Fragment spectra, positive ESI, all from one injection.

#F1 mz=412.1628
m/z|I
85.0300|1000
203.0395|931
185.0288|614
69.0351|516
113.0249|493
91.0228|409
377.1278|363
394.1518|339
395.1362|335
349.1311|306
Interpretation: Best ion formula, uncertain: C19H26NO9+. Eluted at 279 s.

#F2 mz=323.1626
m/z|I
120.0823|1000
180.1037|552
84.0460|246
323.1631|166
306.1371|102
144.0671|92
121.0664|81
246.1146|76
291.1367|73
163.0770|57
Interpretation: Main product ions: 306.1371 C16H20NO5+, 180.1037 C10H14NO2+, 144.0671 C6H10NO3+, 121.0664 C8H9O+, 120.0823 C8H10N+, 84.0460 C4H6NO+. The ion is C16H23N2O5+. Eluted at 280 s.

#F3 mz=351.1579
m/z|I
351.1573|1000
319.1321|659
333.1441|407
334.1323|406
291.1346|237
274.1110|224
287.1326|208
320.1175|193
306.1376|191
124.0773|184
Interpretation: The ion is C17H23N2O6+. Eluted at 280 s.

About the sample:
Listed for the study as a whole: Synechococcus, environmental samples
Mass spectrometer: Q Exactive
Method: Pos mode, MS2
Material: marine DOM
Dataset: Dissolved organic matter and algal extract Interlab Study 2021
Keywords: Marine water, Phytoplankton
